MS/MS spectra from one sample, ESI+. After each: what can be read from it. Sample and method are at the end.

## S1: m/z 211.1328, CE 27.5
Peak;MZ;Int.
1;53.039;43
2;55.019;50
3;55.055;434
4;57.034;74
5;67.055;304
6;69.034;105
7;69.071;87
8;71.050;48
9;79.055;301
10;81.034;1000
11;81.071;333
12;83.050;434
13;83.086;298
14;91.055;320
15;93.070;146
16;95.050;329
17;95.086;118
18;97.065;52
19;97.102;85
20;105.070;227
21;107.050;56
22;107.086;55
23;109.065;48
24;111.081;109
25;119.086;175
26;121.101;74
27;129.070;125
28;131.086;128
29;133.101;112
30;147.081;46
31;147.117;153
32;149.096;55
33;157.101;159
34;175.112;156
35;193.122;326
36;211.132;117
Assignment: Composition C12H19O3+; not identified further.
Annotated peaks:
- 53.039 = C4H5+
- 55.019 = C3H3O+
- 55.055 = C4H7+
- 57.034 = C3H5O+
- 67.055 = C5H7+
- 69.034 = C4H5O+
- 69.071 = C5H9+
- 71.050 = C4H7O+
- 79.055 = C6H7+
- 81.034 = C5H5O+
- 81.071 = C6H9+
- 83.050 = C5H7O+
- 83.086 = C6H11+
- 91.055 = C7H7+
- 93.070 = C7H9+
- 95.050 = C6H7O+
- 95.086 = C7H11+
- 97.065 = C6H9O+
- 97.102 = C7H13+
- 105.070 = C8H9+
- 107.050 = C7H7O+
- 107.086 = C8H11+
- 109.065 = C7H9O+
- 111.081 = C7H11O+
- 119.086 = C9H11+ loss of C3H8O3
- 121.101 = C9H13+ loss of C3H6O3
- 129.070 = C10H9+ loss of C2H10O3
- 131.086 = C10H11+ loss of C2H8O3
- 133.101 = C10H13+ loss of C2H6O3
- 147.081 = C10H11O+ loss of C2H8O2
- 147.117 = C11H15+ loss of CH2O2 + H2O
- 149.096 = C10H13O+ loss of C2H6O2
- 157.101 = C12H13+ loss of 3 H2O
- 175.112 = C12H15O+ loss of 2 H2O
- 193.122 = C12H17O2+ loss of H2O
- 211.132 = C12H19O3+ (precursor)
Structure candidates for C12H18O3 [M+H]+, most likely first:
- 2-furan-octanoic acid, O=C(O)CCCCCCCc1ccco1 (0.47)
- none of these (0.53)

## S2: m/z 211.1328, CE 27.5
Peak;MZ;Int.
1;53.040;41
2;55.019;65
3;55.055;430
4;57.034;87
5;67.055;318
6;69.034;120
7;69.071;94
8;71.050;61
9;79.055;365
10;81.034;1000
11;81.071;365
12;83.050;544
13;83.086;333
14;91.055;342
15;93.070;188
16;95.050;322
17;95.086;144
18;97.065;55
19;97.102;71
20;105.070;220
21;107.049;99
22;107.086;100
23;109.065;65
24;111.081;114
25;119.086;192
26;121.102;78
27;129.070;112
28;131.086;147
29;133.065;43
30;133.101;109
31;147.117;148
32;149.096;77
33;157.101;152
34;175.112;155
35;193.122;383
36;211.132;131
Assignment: Composition C12H19O3+; not identified further.
Annotated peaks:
- 53.040 = C4H5+
- 55.019 = C3H3O+
- 55.055 = C4H7+
- 57.034 = C3H5O+
- 67.055 = C5H7+
- 69.034 = C4H5O+
- 69.071 = C5H9+
- 71.050 = C4H7O+
- 79.055 = C6H7+
- 81.034 = C5H5O+
- 81.071 = C6H9+
- 83.050 = C5H7O+
- 83.086 = C6H11+
- 91.055 = C7H7+
- 93.070 = C7H9+
- 95.050 = C6H7O+
- 95.086 = C7H11+
- 97.065 = C6H9O+
- 97.102 = C7H13+
- 105.070 = C8H9+
- 107.049 = C7H7O+
- 107.086 = C8H11+
- 109.065 = C7H9O+
- 111.081 = C7H11O+
- 119.086 = C9H11+ loss of C3H8O3
- 121.102 = C9H13+ loss of C3H6O3
- 129.070 = C10H9+ loss of C2H10O3
- 131.086 = C10H11+ loss of C2H8O3
- 133.065 = C9H9O+ loss of C3H10O2
- 133.101 = C10H13+ loss of C2H6O3
- 147.117 = C11H15+ loss of CH2O2 + H2O
- 149.096 = C10H13O+ loss of C2H6O2
- 157.101 = C12H13+ loss of 3 H2O
- 175.112 = C12H15O+ loss of 2 H2O
- 193.122 = C12H17O2+ loss of H2O
- 211.132 = C12H19O3+ (precursor)
Structure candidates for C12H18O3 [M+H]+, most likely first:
- 2-furan-octanoic acid, O=C(O)CCCCCCCc1ccco1 (0.47)
- none of these (0.53)

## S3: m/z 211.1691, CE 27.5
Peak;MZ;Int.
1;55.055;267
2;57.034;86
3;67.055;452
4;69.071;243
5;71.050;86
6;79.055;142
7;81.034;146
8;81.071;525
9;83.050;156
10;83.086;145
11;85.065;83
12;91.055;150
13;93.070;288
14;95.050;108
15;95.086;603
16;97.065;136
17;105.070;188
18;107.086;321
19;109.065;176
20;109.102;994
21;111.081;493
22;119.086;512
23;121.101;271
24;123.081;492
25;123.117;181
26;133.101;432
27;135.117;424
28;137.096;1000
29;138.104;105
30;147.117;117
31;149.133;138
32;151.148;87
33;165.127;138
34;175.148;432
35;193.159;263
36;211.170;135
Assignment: Composition C13H23O2+; not identified further.
Annotated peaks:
- 55.055 = C4H7+
- 57.034 = C3H5O+
- 67.055 = C5H7+
- 69.071 = C5H9+
- 71.050 = C4H7O+
- 79.055 = C6H7+
- 81.034 = C5H5O+
- 81.071 = C6H9+
- 83.050 = C5H7O+
- 83.086 = C6H11+
- 85.065 = C5H9O+
- 91.055 = C7H7+
- 93.070 = C7H9+
- 95.050 = C6H7O+
- 95.086 = C7H11+
- 97.065 = C6H9O+
- 105.070 = C8H9+
- 107.086 = C8H11+
- 109.065 = C7H9O+
- 109.102 = C8H13+
- 111.081 = C7H11O+
- 121.101 = C9H13+ loss of C4H10O2
- 123.081 = C8H11O+ loss of C5H12O
- 123.117 = C9H15+ loss of C4H8O2
- 133.101 = C10H13+ loss of C3H10O2
- 135.117 = C10H15+ loss of C3H8O2
- 137.096 = C9H13O+ loss of C4H10O
- 147.117 = C11H15+ loss of C2H8O2
- 149.133 = C11H17+ loss of C2H6O2
- 151.148 = C11H19+ loss of C2H4O2
- 165.127 = C11H17O+ loss of C2H6O
- 175.148 = C13H19+ loss of 2 H2O
- 193.159 = C13H21O+ loss of H2O
- 211.170 = C13H23O2+ (precursor)

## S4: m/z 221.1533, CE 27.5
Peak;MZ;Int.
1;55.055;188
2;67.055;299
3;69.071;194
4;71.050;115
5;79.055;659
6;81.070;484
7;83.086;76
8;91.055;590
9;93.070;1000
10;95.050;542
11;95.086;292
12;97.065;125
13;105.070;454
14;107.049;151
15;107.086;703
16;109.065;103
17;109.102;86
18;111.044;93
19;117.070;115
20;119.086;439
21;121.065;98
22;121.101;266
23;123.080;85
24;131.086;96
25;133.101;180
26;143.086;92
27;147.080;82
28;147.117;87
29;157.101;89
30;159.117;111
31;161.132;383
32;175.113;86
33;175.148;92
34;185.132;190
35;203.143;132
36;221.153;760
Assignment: Composition C14H21O2+; not identified further.
Annotated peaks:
- 55.055 = C4H7+
- 67.055 = C5H7+
- 69.071 = C5H9+
- 71.050 = C4H7O+
- 79.055 = C6H7+
- 81.070 = C6H9+
- 83.086 = C6H11+
- 91.055 = C7H7+
- 93.070 = C7H9+
- 95.050 = C6H7O+
- 95.086 = C7H11+
- 97.065 = C6H9O+
- 105.070 = C8H9+
- 107.049 = C7H7O+
- 107.086 = C8H11+
- 109.065 = C7H9O+
- 109.102 = C8H13+
- 111.044 = C6H7O2+
- 117.070 = C9H9+
- 119.086 = C9H11+
- 121.065 = C8H9O+
- 121.101 = C9H13+
- 123.080 = C8H11O+ loss of C6H10O
- 131.086 = C10H11+ loss of C4H10O2
- 133.101 = C10H13+ loss of C4H8O2
- 143.086 = C11H11+ loss of C3H10O2
- 147.080 = C10H11O+ loss of C4H10O
- 147.117 = C11H15+ loss of C3H6O2
- 157.101 = C12H13+ loss of C2H8O2
- 159.117 = C12H15+ loss of C2H6O2
- 161.132 = C12H17+ loss of C2H4O2
- 175.113 = C12H15O+ loss of C2H6O
- 175.148 = C13H19+ loss of CH2O2
- 185.132 = C14H17+ loss of 2 H2O
- 203.143 = C14H19O+ loss of H2O
- 221.153 = C14H21O2+ (precursor)

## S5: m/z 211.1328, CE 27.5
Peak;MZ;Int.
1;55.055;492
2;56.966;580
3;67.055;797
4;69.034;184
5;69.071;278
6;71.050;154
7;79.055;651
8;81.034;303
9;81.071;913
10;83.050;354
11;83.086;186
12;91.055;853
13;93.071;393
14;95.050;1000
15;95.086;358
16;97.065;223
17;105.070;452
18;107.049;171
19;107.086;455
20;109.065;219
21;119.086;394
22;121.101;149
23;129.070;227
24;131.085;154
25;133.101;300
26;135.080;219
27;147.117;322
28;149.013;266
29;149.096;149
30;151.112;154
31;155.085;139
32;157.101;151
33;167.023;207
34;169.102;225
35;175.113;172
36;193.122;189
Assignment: Composition C12H19O3+; not identified further.
Annotated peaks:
- 55.055 = C4H7+
- 67.055 = C5H7+
- 69.034 = C4H5O+
- 69.071 = C5H9+
- 71.050 = C4H7O+
- 79.055 = C6H7+
- 81.034 = C5H5O+
- 81.071 = C6H9+
- 83.050 = C5H7O+
- 83.086 = C6H11+
- 91.055 = C7H7+
- 93.071 = C7H9+
- 95.050 = C6H7O+
- 95.086 = C7H11+
- 97.065 = C6H9O+
- 105.070 = C8H9+
- 107.049 = C7H7O+
- 107.086 = C8H11+
- 109.065 = C7H9O+
- 119.086 = C9H11+ loss of C3H8O3
- 121.101 = C9H13+ loss of C3H6O3
- 129.070 = C10H9+ loss of C2H10O3
- 131.085 = C10H11+ loss of C2H8O3
- 133.101 = C10H13+ loss of C2H6O3
- 135.080 = C9H11O+ loss of C3H8O2
- 147.117 = C11H15+ loss of CH2O2 + H2O
- 149.096 = C10H13O+ loss of C2H6O2
- 151.112 = C10H15O+ loss of C2H4O2
- 157.101 = C12H13+ loss of 3 H2O
- 175.113 = C12H15O+ loss of 2 H2O
- 193.122 = C12H17O2+ loss of H2O

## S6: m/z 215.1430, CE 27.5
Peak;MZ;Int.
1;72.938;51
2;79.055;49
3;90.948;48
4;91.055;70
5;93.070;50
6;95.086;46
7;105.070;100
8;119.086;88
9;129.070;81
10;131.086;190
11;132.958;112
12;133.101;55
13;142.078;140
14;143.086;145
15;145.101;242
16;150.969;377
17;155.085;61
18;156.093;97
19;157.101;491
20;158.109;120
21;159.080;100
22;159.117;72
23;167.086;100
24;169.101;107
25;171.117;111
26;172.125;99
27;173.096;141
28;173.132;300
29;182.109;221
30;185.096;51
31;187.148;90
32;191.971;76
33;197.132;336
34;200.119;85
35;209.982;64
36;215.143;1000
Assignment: Composition C15H19O+; not identified further. Class: Prenol lipids.
Annotated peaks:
- 79.055 = C6H7+
- 91.055 = C7H7+
- 93.070 = C7H9+
- 95.086 = C7H11+
- 105.070 = C8H9+
- 119.086 = C9H11+ loss of C6H8O
- 129.070 = C10H9+ loss of C5H10O
- 131.086 = C10H11+ loss of C5H8O
- 133.101 = C10H13+ loss of C5H6O
- 142.078 = C11H10+•
- 143.086 = C11H11+ loss of C4H8O
- 145.101 = C11H13+ loss of C4H6O
- 155.085 = C12H11+ loss of C3H8O
- 156.093 = C12H12+•
- 157.101 = C12H13+ loss of C3H6O
- 158.109 = C12H14+•
- 159.080 = C11H11O+ loss of C4H8
- 159.117 = C12H15+ loss of C3H4O
- 167.086 = C13H11+ loss of C2H8O
- 169.101 = C13H13+ loss of C2H6O
- 171.117 = C13H15+ loss of C2H4O
- 172.125 = C13H16+•
- 173.096 = C12H13O+ loss of C3H6
- 173.132 = C13H17+ loss of C2H2O
- 182.109 = C14H14+•
- 185.096 = C13H13O+ loss of C2H6
- 187.148 = C14H19+ loss of CO
- 197.132 = C15H17+ loss of H2O
- 200.119 = C14H16O+•
- 215.143 = C15H19O+ (precursor)

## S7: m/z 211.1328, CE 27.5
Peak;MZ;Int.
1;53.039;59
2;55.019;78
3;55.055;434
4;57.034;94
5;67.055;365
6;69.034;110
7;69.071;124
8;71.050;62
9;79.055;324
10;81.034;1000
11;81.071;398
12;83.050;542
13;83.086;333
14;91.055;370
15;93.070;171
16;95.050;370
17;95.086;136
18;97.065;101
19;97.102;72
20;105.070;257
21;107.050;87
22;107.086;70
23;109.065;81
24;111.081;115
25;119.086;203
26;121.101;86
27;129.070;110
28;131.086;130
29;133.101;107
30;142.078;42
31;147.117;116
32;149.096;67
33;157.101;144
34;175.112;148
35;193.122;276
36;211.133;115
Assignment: Composition C12H19O3+; not identified further.
Annotated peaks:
- 53.039 = C4H5+
- 55.019 = C3H3O+
- 55.055 = C4H7+
- 57.034 = C3H5O+
- 67.055 = C5H7+
- 69.034 = C4H5O+
- 69.071 = C5H9+
- 71.050 = C4H7O+
- 79.055 = C6H7+
- 81.034 = C5H5O+
- 81.071 = C6H9+
- 83.050 = C5H7O+
- 83.086 = C6H11+
- 91.055 = C7H7+
- 93.070 = C7H9+
- 95.050 = C6H7O+
- 95.086 = C7H11+
- 97.065 = C6H9O+
- 97.102 = C7H13+
- 105.070 = C8H9+
- 107.050 = C7H7O+
- 107.086 = C8H11+
- 109.065 = C7H9O+
- 111.081 = C7H11O+
- 119.086 = C9H11+ loss of C3H8O3
- 121.101 = C9H13+ loss of C3H6O3
- 129.070 = C10H9+ loss of C2H10O3
- 131.086 = C10H11+ loss of C2H8O3
- 133.101 = C10H13+ loss of C2H6O3
- 147.117 = C11H15+ loss of CH2O2 + H2O
- 149.096 = C10H13O+ loss of C2H6O2
- 157.101 = C12H13+ loss of 3 H2O
- 175.112 = C12H15O+ loss of 2 H2O
- 193.122 = C12H17O2+ loss of H2O
- 211.133 = C12H19O3+ (precursor)
Structure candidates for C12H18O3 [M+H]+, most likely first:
- 2-furan-octanoic acid, O=C(O)CCCCCCCc1ccco1 (0.47)
- none of these (0.53)

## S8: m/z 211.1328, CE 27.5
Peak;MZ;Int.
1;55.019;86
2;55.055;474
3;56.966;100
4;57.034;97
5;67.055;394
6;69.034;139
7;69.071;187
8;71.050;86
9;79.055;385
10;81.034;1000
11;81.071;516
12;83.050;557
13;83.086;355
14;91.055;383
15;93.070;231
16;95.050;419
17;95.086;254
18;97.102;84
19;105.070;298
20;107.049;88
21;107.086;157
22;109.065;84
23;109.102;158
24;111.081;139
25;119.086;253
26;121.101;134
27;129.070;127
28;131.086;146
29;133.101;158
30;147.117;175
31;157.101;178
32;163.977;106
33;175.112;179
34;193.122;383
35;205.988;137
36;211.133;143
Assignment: Composition C12H19O3+; not identified further.
Annotated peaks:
- 55.019 = C3H3O+
- 55.055 = C4H7+
- 57.034 = C3H5O+
- 67.055 = C5H7+
- 69.034 = C4H5O+
- 69.071 = C5H9+
- 71.050 = C4H7O+
- 79.055 = C6H7+
- 81.034 = C5H5O+
- 81.071 = C6H9+
- 83.050 = C5H7O+
- 83.086 = C6H11+
- 91.055 = C7H7+
- 93.070 = C7H9+
- 95.050 = C6H7O+
- 95.086 = C7H11+
- 97.102 = C7H13+
- 105.070 = C8H9+
- 107.049 = C7H7O+
- 107.086 = C8H11+
- 109.065 = C7H9O+
- 109.102 = C8H13+
- 111.081 = C7H11O+
- 119.086 = C9H11+ loss of C3H8O3
- 121.101 = C9H13+ loss of C3H6O3
- 129.070 = C10H9+ loss of C2H10O3
- 131.086 = C10H11+ loss of C2H8O3
- 133.101 = C10H13+ loss of C2H6O3
- 147.117 = C11H15+ loss of CH2O2 + H2O
- 157.101 = C12H13+ loss of 3 H2O
- 175.112 = C12H15O+ loss of 2 H2O
- 193.122 = C12H17O2+ loss of H2O
- 211.133 = C12H19O3+ (precursor)
Structure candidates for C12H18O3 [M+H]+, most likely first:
- 2-furan-octanoic acid, O=C(O)CCCCCCCc1ccco1 (0.47)
- none of these (0.53)

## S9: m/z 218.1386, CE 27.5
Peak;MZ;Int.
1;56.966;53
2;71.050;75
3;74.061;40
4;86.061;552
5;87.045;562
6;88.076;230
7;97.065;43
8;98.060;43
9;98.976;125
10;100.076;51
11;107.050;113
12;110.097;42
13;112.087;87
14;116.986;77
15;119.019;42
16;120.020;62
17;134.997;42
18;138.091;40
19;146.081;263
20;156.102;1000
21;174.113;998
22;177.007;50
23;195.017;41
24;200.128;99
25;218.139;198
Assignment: Composition C10H20NO4+; not identified further. Class: Carboxylic acids and derivatives.
Annotated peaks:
- 71.050 = C4H7O+
- 74.061 = C3H8NO+
- 86.061 = C4H8NO+
- 87.045 = C4H7O2+
- 88.076 = C4H10NO+
- 97.065 = C6H9O+
- 98.060 = C5H8NO+
- 100.076 = C5H10NO+
- 107.050 = C7H7O+
- 110.097 = C7H12N+
- 138.091 = C8H12NO+ loss of C2H8O3
- 146.081 = C6H12NO3+ loss of C4H8O
- 156.102 = C8H14NO2+ loss of C2H6O2
- 174.113 = C8H16NO3+ loss of C2H4O
- 200.128 = C10H18NO3+ loss of H2O
- 218.139 = C10H20NO4+ (precursor)

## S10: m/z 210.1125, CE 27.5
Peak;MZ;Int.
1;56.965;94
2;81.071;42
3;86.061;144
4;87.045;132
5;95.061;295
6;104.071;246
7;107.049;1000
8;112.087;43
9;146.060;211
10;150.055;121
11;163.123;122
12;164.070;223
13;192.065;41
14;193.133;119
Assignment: Ion C11H16NO3+, likely [M+H]+ of C11H15NO3; structure open.
Annotated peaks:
- 81.071 = C6H9+
- 86.061 = C4H8NO+
- 87.045 = C4H7O2+
- 104.071 = C4H10NO2+
- 107.049 = C7H7O+
- 146.060 = C9H8NO+ loss of C2H8O2
- 150.055 = C8H8NO2+ loss of C3H8O
- 164.070 = C9H10NO2+ loss of C2H6O
Structure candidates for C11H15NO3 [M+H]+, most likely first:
- 4-[(2-hydroxyphenyl)methylamino]butanoic acid, O=C(O)CCCNCc1ccccc1O (0.22)
- 4-[(4-hydroxyphenyl)methylamino]butanoic acid, O=C(O)CCCNCc1ccc(O)cc1 (0.06)
- none of these (0.72)

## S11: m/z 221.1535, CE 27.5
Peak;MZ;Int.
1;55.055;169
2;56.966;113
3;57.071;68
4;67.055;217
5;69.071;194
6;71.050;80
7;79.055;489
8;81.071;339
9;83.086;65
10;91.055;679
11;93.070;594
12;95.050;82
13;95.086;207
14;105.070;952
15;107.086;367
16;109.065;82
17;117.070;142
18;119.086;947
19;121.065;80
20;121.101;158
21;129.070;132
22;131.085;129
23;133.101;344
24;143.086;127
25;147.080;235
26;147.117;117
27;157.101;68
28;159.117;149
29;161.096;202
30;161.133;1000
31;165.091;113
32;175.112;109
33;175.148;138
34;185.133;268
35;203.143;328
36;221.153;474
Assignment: Composition C14H21O2+; not identified further.
Annotated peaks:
- 55.055 = C4H7+
- 57.071 = C4H9+
- 67.055 = C5H7+
- 69.071 = C5H9+
- 71.050 = C4H7O+
- 79.055 = C6H7+
- 81.071 = C6H9+
- 83.086 = C6H11+
- 91.055 = C7H7+
- 93.070 = C7H9+
- 95.050 = C6H7O+
- 95.086 = C7H11+
- 105.070 = C8H9+
- 107.086 = C8H11+
- 109.065 = C7H9O+
- 117.070 = C9H9+
- 119.086 = C9H11+
- 121.065 = C8H9O+
- 121.101 = C9H13+
- 131.085 = C10H11+ loss of C4H10O2
- 133.101 = C10H13+ loss of C4H8O2
- 143.086 = C11H11+ loss of C3H10O2
- 147.080 = C10H11O+ loss of C4H10O
- 147.117 = C11H15+ loss of C3H6O2
- 157.101 = C12H13+ loss of C2H8O2
- 159.117 = C12H15+ loss of C2H6O2
- 161.096 = C11H13O+ loss of C3H8O
- 161.133 = C12H17+ loss of C2H4O2
- 165.091 = C10H13O2+ loss of C4H8
- 175.112 = C12H15O+ loss of C2H6O
- 175.148 = C13H19+ loss of CH2O2
- 185.133 = C14H17+ loss of 2 H2O
- 203.143 = C14H19O+ loss of H2O
- 221.153 = C14H21O2+ (precursor)

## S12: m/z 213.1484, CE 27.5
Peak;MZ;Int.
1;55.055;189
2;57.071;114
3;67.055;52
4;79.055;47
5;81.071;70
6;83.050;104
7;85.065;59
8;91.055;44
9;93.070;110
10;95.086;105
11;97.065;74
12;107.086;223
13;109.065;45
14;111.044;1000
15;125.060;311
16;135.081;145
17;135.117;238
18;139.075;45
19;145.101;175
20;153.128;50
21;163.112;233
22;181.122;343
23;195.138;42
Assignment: Composition C12H21O3+; not identified further.
Annotated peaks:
- 55.055 = C4H7+
- 57.071 = C4H9+
- 67.055 = C5H7+
- 79.055 = C6H7+
- 81.071 = C6H9+
- 83.050 = C5H7O+
- 85.065 = C5H9O+
- 91.055 = C7H7+
- 93.070 = C7H9+
- 95.086 = C7H11+
- 97.065 = C6H9O+
- 107.086 = C8H11+
- 109.065 = C7H9O+
- 111.044 = C6H7O2+
- 125.060 = C7H9O2+ loss of C5H12O
- 135.081 = C9H11O+ loss of C3H10O2
- 135.117 = C10H15+ loss of C2H6O3
- 139.075 = C8H11O2+ loss of C4H10O
- 145.101 = C11H13+ loss of CH8O3
- 153.128 = C10H17O+ loss of C2H4O2
- 163.112 = C11H15O+ loss of CH6O2
- 181.122 = C11H17O2+ loss of CH4O
- 195.138 = C12H19O2+ loss of H2O

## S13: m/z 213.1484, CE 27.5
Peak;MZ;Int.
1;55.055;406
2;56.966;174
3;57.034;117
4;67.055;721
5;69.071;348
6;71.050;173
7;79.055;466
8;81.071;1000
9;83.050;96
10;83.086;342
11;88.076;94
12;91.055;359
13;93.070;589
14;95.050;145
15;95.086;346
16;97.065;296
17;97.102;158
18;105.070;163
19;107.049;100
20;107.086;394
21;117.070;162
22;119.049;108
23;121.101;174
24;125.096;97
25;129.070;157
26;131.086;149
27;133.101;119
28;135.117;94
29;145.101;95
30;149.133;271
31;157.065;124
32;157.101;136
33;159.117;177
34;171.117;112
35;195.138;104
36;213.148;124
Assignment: Composition C12H21O3+; not identified further.
Annotated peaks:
- 55.055 = C4H7+
- 57.034 = C3H5O+
- 67.055 = C5H7+
- 69.071 = C5H9+
- 71.050 = C4H7O+
- 79.055 = C6H7+
- 81.071 = C6H9+
- 83.050 = C5H7O+
- 83.086 = C6H11+
- 91.055 = C7H7+
- 93.070 = C7H9+
- 95.050 = C6H7O+
- 95.086 = C7H11+
- 97.065 = C6H9O+
- 97.102 = C7H13+
- 105.070 = C8H9+
- 107.049 = C7H7O+
- 107.086 = C8H11+
- 117.070 = C9H9+ loss of C3H12O3
- 121.101 = C9H13+ loss of C3H8O3
- 125.096 = C8H13O+ loss of C4H8O2
- 129.070 = C10H9+ loss of C2H12O3
- 131.086 = C10H11+ loss of C2H10O3
- 133.101 = C10H13+ loss of C2H8O3
- 135.117 = C10H15+ loss of C2H6O3
- 145.101 = C11H13+ loss of CH8O3
- 149.133 = C11H17+ loss of CH2O2 + H2O
- 159.117 = C12H15+ loss of 3 H2O
- 195.138 = C12H19O2+ loss of H2O
- 213.148 = C12H21O3+ (precursor)
Structure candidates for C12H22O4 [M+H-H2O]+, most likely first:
- Dodecanedioic acid, O=C(O)CCCCCCCCCCC(=O)O (0.13)
- none of these (0.87)

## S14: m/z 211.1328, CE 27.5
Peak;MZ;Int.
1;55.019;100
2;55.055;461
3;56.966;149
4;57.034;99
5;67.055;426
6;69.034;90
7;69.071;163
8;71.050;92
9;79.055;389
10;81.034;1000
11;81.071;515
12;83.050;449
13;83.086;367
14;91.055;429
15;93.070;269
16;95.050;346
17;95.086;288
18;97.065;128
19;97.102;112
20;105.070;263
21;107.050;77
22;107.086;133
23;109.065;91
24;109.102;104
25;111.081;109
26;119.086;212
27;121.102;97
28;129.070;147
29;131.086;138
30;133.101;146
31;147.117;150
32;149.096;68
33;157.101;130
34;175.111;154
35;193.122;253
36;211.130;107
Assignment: Composition C12H19O3+; not identified further.
Annotated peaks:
- 55.019 = C3H3O+
- 55.055 = C4H7+
- 57.034 = C3H5O+
- 67.055 = C5H7+
- 69.034 = C4H5O+
- 69.071 = C5H9+
- 71.050 = C4H7O+
- 79.055 = C6H7+
- 81.034 = C5H5O+
- 81.071 = C6H9+
- 83.050 = C5H7O+
- 83.086 = C6H11+
- 91.055 = C7H7+
- 93.070 = C7H9+
- 95.050 = C6H7O+
- 95.086 = C7H11+
- 97.065 = C6H9O+
- 97.102 = C7H13+
- 105.070 = C8H9+
- 107.050 = C7H7O+
- 107.086 = C8H11+
- 109.065 = C7H9O+
- 109.102 = C8H13+
- 111.081 = C7H11O+
- 119.086 = C9H11+ loss of C3H8O3
- 121.102 = C9H13+ loss of C3H6O3
- 129.070 = C10H9+ loss of C2H10O3
- 131.086 = C10H11+ loss of C2H8O3
- 133.101 = C10H13+ loss of C2H6O3
- 147.117 = C11H15+ loss of CH2O2 + H2O
- 149.096 = C10H13O+ loss of C2H6O2
- 157.101 = C12H13+ loss of 3 H2O
- 175.111 = C12H15O+ loss of 2 H2O
- 193.122 = C12H17O2+ loss of H2O
Structure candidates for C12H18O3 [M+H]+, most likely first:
- 2-furan-octanoic acid, O=C(O)CCCCCCCc1ccco1 (0.47)
- none of these (0.53)

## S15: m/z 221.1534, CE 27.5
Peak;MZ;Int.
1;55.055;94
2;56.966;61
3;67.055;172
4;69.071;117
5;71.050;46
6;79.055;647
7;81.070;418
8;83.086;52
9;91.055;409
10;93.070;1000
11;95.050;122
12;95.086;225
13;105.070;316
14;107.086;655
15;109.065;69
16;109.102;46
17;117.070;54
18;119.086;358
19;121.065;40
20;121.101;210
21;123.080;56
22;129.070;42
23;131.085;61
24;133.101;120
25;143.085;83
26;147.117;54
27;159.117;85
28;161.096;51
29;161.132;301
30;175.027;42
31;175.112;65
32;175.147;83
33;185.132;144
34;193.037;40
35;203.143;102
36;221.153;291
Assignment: Composition C14H21O2+; not identified further.
Annotated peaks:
- 55.055 = C4H7+
- 67.055 = C5H7+
- 69.071 = C5H9+
- 71.050 = C4H7O+
- 79.055 = C6H7+
- 81.070 = C6H9+
- 83.086 = C6H11+
- 91.055 = C7H7+
- 93.070 = C7H9+
- 95.050 = C6H7O+
- 95.086 = C7H11+
- 105.070 = C8H9+
- 107.086 = C8H11+
- 109.065 = C7H9O+
- 109.102 = C8H13+
- 117.070 = C9H9+
- 119.086 = C9H11+
- 121.065 = C8H9O+
- 121.101 = C9H13+
- 123.080 = C8H11O+ loss of C6H10O
- 131.085 = C10H11+ loss of C4H10O2
- 133.101 = C10H13+ loss of C4H8O2
- 143.085 = C11H11+ loss of C3H10O2
- 147.117 = C11H15+ loss of C3H6O2
- 159.117 = C12H15+ loss of C2H6O2
- 161.096 = C11H13O+ loss of C3H8O
- 161.132 = C12H17+ loss of C2H4O2
- 175.112 = C12H15O+ loss of C2H6O
- 185.132 = C14H17+ loss of 2 H2O
- 203.143 = C14H19O+ loss of H2O
- 221.153 = C14H21O2+ (precursor)

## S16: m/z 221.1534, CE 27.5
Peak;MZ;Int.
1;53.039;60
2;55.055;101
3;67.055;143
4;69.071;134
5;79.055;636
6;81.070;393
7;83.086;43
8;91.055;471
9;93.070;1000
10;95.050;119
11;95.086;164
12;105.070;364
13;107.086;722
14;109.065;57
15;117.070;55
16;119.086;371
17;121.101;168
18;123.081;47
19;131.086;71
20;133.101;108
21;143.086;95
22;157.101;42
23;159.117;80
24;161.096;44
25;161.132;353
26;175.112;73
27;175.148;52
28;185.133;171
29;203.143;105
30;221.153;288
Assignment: Composition C14H21O2+; not identified further.
Annotated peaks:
- 53.039 = C4H5+
- 55.055 = C4H7+
- 67.055 = C5H7+
- 69.071 = C5H9+
- 79.055 = C6H7+
- 81.070 = C6H9+
- 83.086 = C6H11+
- 91.055 = C7H7+
- 93.070 = C7H9+
- 95.050 = C6H7O+
- 95.086 = C7H11+
- 105.070 = C8H9+
- 107.086 = C8H11+
- 109.065 = C7H9O+
- 117.070 = C9H9+
- 119.086 = C9H11+
- 121.101 = C9H13+
- 123.081 = C8H11O+ loss of C6H10O
- 131.086 = C10H11+ loss of C4H10O2
- 133.101 = C10H13+ loss of C4H8O2
- 143.086 = C11H11+ loss of C3H10O2
- 157.101 = C12H13+ loss of C2H8O2
- 159.117 = C12H15+ loss of C2H6O2
- 161.096 = C11H13O+ loss of C3H8O
- 161.132 = C12H17+ loss of C2H4O2
- 175.112 = C12H15O+ loss of C2H6O
- 175.148 = C13H19+ loss of CH2O2
- 185.133 = C14H17+ loss of 2 H2O
- 203.143 = C14H19O+ loss of H2O
- 221.153 = C14H21O2+ (precursor)

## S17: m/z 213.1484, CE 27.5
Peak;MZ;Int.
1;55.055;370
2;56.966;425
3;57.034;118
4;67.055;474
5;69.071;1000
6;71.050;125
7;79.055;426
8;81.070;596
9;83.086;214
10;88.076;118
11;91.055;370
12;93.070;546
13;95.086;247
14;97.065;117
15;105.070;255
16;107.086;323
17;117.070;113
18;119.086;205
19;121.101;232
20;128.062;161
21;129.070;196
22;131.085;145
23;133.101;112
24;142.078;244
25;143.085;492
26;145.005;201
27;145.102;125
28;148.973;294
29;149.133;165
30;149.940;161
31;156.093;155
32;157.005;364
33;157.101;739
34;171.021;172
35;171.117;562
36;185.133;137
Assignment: Composition C12H21O3+; not identified further.
Annotated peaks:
- 55.055 = C4H7+
- 57.034 = C3H5O+
- 67.055 = C5H7+
- 69.071 = C5H9+
- 71.050 = C4H7O+
- 79.055 = C6H7+
- 81.070 = C6H9+
- 83.086 = C6H11+
- 91.055 = C7H7+
- 93.070 = C7H9+
- 95.086 = C7H11+
- 97.065 = C6H9O+
- 105.070 = C8H9+
- 107.086 = C8H11+
- 117.070 = C9H9+ loss of C3H12O3
- 119.086 = C9H11+ loss of C3H10O3
- 121.101 = C9H13+ loss of C3H8O3
- 129.070 = C10H9+ loss of C2H12O3
- 131.085 = C10H11+ loss of C2H10O3
- 133.101 = C10H13+ loss of C2H8O3
- 143.085 = C11H11+ loss of CH10O3
- 145.102 = C11H13+ loss of CH8O3
- 149.133 = C11H17+ loss of CH2O2 + H2O

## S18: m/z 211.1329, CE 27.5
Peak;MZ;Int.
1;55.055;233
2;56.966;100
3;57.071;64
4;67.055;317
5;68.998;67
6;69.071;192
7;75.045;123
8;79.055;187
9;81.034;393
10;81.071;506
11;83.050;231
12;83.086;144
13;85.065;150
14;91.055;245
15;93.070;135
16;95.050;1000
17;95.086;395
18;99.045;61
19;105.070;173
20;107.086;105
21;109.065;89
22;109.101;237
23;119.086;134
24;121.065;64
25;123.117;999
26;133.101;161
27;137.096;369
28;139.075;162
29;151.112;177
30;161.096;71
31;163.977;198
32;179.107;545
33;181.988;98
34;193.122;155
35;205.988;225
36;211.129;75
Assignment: Composition C12H19O3+; not identified further.
Annotated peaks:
- 55.055 = C4H7+
- 57.071 = C4H9+
- 67.055 = C5H7+
- 68.998 = C3HO2+
- 69.071 = C5H9+
- 75.045 = C3H7O2+
- 79.055 = C6H7+
- 81.034 = C5H5O+
- 81.071 = C6H9+
- 83.050 = C5H7O+
- 83.086 = C6H11+
- 85.065 = C5H9O+
- 91.055 = C7H7+
- 93.070 = C7H9+
- 95.050 = C6H7O+
- 95.086 = C7H11+
- 99.045 = C5H7O2+
- 105.070 = C8H9+
- 107.086 = C8H11+
- 109.065 = C7H9O+
- 109.101 = C8H13+
- 119.086 = C9H11+ loss of C3H8O3
- 121.065 = C8H9O+ loss of C4H10O2
- 123.117 = C9H15+ loss of C3H4O3
- 133.101 = C10H13+ loss of C2H6O3
- 137.096 = C9H13O+ loss of C3H6O2
- 139.075 = C8H11O2+ loss of C4H8O
- 151.112 = C10H15O+ loss of C2H4O2
- 161.096 = C11H13O+ loss of CH6O2
- 179.107 = C11H15O2+ loss of CH4O
- 193.122 = C12H17O2+ loss of H2O

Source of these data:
Organism listed for the study: Cucurbita moschata
Acquired on: Q Exactive
Title: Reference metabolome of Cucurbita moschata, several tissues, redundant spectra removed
